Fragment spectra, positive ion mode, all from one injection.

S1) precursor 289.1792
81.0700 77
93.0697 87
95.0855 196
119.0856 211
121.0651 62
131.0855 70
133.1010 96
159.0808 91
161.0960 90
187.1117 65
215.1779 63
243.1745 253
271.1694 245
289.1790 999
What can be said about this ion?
The ion is C18H25O3+. (p = 0.99). It comes off at 3.3 min.
Annotated peaks: m/z 81.0700 C6H9+; m/z 93.0697 C7H9+; m/z 95.0855 C7H11+; m/z 119.0856 C9H11+; m/z 121.0651 C8H9O+; m/z 131.0855 C10H11+; m/z 133.1010 C10H13+; m/z 159.0808 C11H11O+; m/z 161.0960 C11H13O+; m/z 187.1117 C13H15O+; m/z 243.1745 C17H23O+ (loss of CH2O2); m/z 271.1694 C18H23O2+ (loss of H2O); m/z 289.1790 precursor
Chance of each structure for C18H24O3 [M+H]+: CC(C=CC1(O)C(C)=C(C2CC2)C(=O)CC1(C)C)=CC=O 0.09; Hynapene B, CC1=C(C=CC=CC(=O)O)C2C(C)CC(C)CC2CC1=O 0.05; CCC1=C(CC)C(=O)C(C=C2OC(=O)C(CC)=C2CC)C1 0.04; not listed 0.82

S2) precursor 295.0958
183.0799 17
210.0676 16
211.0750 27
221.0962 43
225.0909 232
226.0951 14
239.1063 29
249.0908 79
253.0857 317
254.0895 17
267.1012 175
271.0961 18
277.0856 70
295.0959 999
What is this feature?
The ion is C18H15O4+. (p = 1.00). It comes off at 3.4 min.
Annotated peaks: m/z 183.0799 C13H11O+; m/z 211.0750 C14H11O2+ (loss of C4H4O2); m/z 221.0962 C16H13O+ (loss of C2H2O3); m/z 225.0909 C15H13O2+ (loss of C3H2O2); m/z 239.1063 C16H15O2+ (loss of C2O2); m/z 249.0908 C17H13O2+ (loss of CH2O2); m/z 253.0857 C16H13O3+ (loss of C2H2O); m/z 267.1012 C17H15O3+ (loss of CO); m/z 277.0856 C18H13O3+ (loss of H2O); m/z 295.0959 precursor

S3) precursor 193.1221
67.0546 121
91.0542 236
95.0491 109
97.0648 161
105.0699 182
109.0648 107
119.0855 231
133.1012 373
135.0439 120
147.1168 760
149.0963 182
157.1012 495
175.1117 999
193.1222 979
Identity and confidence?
The ion is C12H17O2+. (p = 1.00). It comes off at 3.3 min.
Annotated peaks: m/z 67.0546 C5H7+; m/z 91.0542 C7H7+; m/z 95.0491 C6H7O+ (loss of C6H10O); m/z 97.0648 C6H9O+ (loss of C6H8O); m/z 105.0699 C8H9+ (loss of C4H8O2); m/z 109.0648 C7H9O+ (loss of C5H8O); m/z 119.0855 C9H11+ (loss of C3H6O2); m/z 133.1012 C10H13+ (loss of C2H4O2); m/z 135.0439 C8H7O2+ (loss of C4H10); m/z 147.1168 C11H15+ (loss of CH2O2); m/z 149.0963 C10H13O+ (loss of C2H4O); m/z 157.1012 C12H13+ (loss of 2 H2O); m/z 175.1117 C12H15O+ (loss of H2O); m/z 193.1222 precursor

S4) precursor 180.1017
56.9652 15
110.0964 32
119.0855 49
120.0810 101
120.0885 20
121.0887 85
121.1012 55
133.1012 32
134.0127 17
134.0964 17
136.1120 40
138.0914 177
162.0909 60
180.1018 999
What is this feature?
The ion is C10H14NO2+. (p = 0.99). It comes off at 3.4 min.
Annotated peaks: m/z 110.0964 C7H12N+ (loss of C3H2O2); m/z 119.0855 C9H11+ (loss of CH3NO2); m/z 120.0810 C8H10N+ (loss of C2H4O2); m/z 121.0887 C8H11N+•; m/z 121.1012 C9H13+ (loss of CHNO2); m/z 134.0964 C9H12N+ (loss of CH2O2); m/z 136.1120 C9H14N+ (loss of CO2); m/z 138.0914 C8H12NO+ (loss of C2H2O); m/z 162.0909 C10H12NO+ (loss of H2O); m/z 180.1018 precursor

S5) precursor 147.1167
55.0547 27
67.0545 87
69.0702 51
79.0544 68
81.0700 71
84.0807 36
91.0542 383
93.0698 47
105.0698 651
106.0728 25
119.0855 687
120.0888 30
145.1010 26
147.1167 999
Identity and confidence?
The ion is C11H15+. (p = 1.00). It comes off at 3.3 min.
Annotated peaks: m/z 67.0545 C5H7+ (loss of C6H8); m/z 69.0702 C5H9+ (loss of C6H6); m/z 79.0544 C6H7+ (loss of C5H8); m/z 81.0700 C6H9+ (loss of C5H6); m/z 91.0542 C7H7+ (loss of C4H8); m/z 93.0698 C7H9+ (loss of C4H6); m/z 105.0698 C8H9+ (loss of C3H6); m/z 119.0855 C9H11+ (loss of C2H4); m/z 147.1167 precursor

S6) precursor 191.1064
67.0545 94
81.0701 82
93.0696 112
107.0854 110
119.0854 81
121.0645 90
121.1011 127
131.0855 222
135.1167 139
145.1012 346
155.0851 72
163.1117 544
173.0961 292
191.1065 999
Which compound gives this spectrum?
The ion is C12H15O2+. (p = 1.00). It comes off at 3.5 min.
Annotated peaks: m/z 67.0545 C5H7+; m/z 81.0701 C6H9+; m/z 93.0696 C7H9+ (loss of C5H6O2); m/z 107.0854 C8H11+ (loss of C4H4O2); m/z 119.0854 C9H11+ (loss of C3H4O2); m/z 121.0645 C8H9O+ (loss of C4H6O); m/z 121.1011 C9H13+ (loss of C3H2O2); m/z 131.0855 C10H11+ (loss of C2H4O2); m/z 135.1167 C10H15+ (loss of C2O2); m/z 145.1012 C11H13+ (loss of CH2O2); m/z 155.0851 C12H11+ (loss of 2 H2O); m/z 163.1117 C11H15O+ (loss of CO); m/z 173.0961 C12H13O+ (loss of H2O); m/z 191.1065 precursor
Chance of each structure: CCC=Cc1oc(O)c2c1CCC=C2 as [M+H]+ 0.09; O=C1CC2CCC(=O)C2CC=CCCO1 as [M+H-H2O]+ 0.05; O=C(O)CCCCCCC1=CC=CC1=O as [M+H-H2O]+ (in silico) 0.04; not listed 0.82

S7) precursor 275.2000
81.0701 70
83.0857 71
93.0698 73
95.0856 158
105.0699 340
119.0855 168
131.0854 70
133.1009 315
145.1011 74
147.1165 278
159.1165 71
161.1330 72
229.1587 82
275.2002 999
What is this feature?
The ion is C18H27O2+. Likely class: Fatty Acyls. (p = 1.00). It comes off at 3.4 min.
Annotated peaks: m/z 81.0701 C6H9+; m/z 83.0857 C6H11+; m/z 93.0698 C7H9+; m/z 95.0856 C7H11+; m/z 105.0699 C8H9+; m/z 119.0855 C9H11+; m/z 131.0854 C10H11+; m/z 133.1009 C10H13+; m/z 145.1011 C11H13+; m/z 147.1165 C11H15+; m/z 159.1165 C12H15+; m/z 161.1330 C12H17+; m/z 229.1587 C16H21O+ (loss of C2H6O); m/z 275.2002 precursor

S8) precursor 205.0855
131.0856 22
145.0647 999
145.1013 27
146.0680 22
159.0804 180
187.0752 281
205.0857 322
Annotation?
The ion is C12H13O3+. (p = 1.00). It comes off at 3.3 min.
Annotated peaks: m/z 145.0647 C10H9O+ (loss of C2H4O2); m/z 159.0804 C11H11O+ (loss of CH2O2); m/z 187.0752 C12H11O2+ (loss of H2O); m/z 205.0857 precursor

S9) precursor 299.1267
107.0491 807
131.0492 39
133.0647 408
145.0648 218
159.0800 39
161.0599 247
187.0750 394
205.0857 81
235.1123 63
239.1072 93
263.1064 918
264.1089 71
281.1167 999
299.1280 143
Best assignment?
[M+H]+, C18H18O4, O=C1OCC(Cc2cccc(O)c2)C1Cc1cccc(O)c1, Enterolactone [level 2]. Compound class: Lignans, neolignans and related compounds > Furanoid lignans. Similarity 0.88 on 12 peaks. It comes off at 3.3 min.
Annotated peaks: m/z 107.0491 C7H7O+ from *Cc1cccc(O)c1; m/z 133.0647 C9H9O+; m/z 145.0648 C10H9O+; m/z 159.0800 C11H11O+; m/z 161.0599 C10H9O2+; m/z 187.0750 C12H11O2+; m/z 205.0857 C12H13O3+ (loss of C6H6O); m/z 235.1123 C17H15O+ (loss of CH2O2 + H2O); m/z 239.1072 C16H15O2+ (loss of C2H4O2); m/z 263.1064 C18H15O2+ (loss of 2 H2O); m/z 281.1167 C18H17O3+ (loss of H2O); m/z 299.1280 precursor

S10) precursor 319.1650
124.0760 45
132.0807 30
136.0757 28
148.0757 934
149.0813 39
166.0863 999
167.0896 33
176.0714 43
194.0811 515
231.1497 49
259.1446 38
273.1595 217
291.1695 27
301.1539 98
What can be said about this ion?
C17H23N2O4+; most likely C17H22N2O4 as [M+H]+. No structure assigned. (p = 0.86). It comes off at 3.5 min.
Annotated peaks: m/z 124.0760 C7H10NO+; m/z 148.0757 C9H10NO+; m/z 166.0863 C9H12NO2+; m/z 176.0714 C10H10NO2+; m/z 194.0811 C10H12NO3+; m/z 231.1497 C14H19N2O+ (loss of C3H4O3); m/z 273.1595 C16H21N2O2+ (loss of CH2O2); m/z 301.1539 C17H21N2O3+ (loss of H2O)

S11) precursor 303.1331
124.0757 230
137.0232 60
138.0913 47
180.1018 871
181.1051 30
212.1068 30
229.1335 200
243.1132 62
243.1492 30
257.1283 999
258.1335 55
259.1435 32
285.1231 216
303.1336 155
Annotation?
C16H19N2O4+; most likely C16H18N2O4 as [M+H]+. No structure assigned. (p = 0.93). It comes off at 3.6 min.
Annotated peaks: m/z 124.0757 C7H10NO+; m/z 137.0232 C7H5O3+; m/z 138.0913 C8H12NO+; m/z 180.1018 C10H14NO2+; m/z 229.1335 C14H17N2O+ (loss of C2H2O3); m/z 243.1132 C14H15N2O2+ (loss of C2H4O2); m/z 257.1283 C15H17N2O2+ (loss of CH2O2); m/z 285.1231 C16H17N2O3+ (loss of H2O); m/z 303.1336 precursor
Chance of each structure for C16H18N2O4 [M+H]+: C=CC1=C(C)C(=CC2=C(C)C(CCC(=O)O)C(=O)N2)NC1=O 0.17; not listed 0.83

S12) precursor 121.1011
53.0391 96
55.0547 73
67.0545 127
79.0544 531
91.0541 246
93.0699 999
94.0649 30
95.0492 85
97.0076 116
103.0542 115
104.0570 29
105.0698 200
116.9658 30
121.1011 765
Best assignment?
The ion is C9H13+. (p = 1.00). It comes off at 3.3 min.
Annotated peaks: m/z 53.0391 C4H5+ (loss of C5H8); m/z 55.0547 C4H7+ (loss of C5H6); m/z 67.0545 C5H7+ (loss of C4H6); m/z 79.0544 C6H7+ (loss of C3H6); m/z 91.0541 C7H7+ (loss of C2H6); m/z 93.0699 C7H9+ (loss of C2H4); m/z 105.0698 C8H9+ (loss of CH4); m/z 121.1011 precursor

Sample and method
Organism or sample type: Mus musculus
Instrument: Q Exactive
Study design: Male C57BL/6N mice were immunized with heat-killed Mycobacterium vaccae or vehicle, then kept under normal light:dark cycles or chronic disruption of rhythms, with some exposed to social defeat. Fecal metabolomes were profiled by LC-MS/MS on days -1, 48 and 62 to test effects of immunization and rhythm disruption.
Time: day 62
Method: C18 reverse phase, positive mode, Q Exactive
Social defeat: SD
Strain: C57BL/6N
Setting: normal light:dark cycle
Material: feces
Treatment: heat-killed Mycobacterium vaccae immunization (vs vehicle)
Latitude and longitude as deposited: 40.10 N, 107.25 W
Data set: ONR Primary - Stool
Accession: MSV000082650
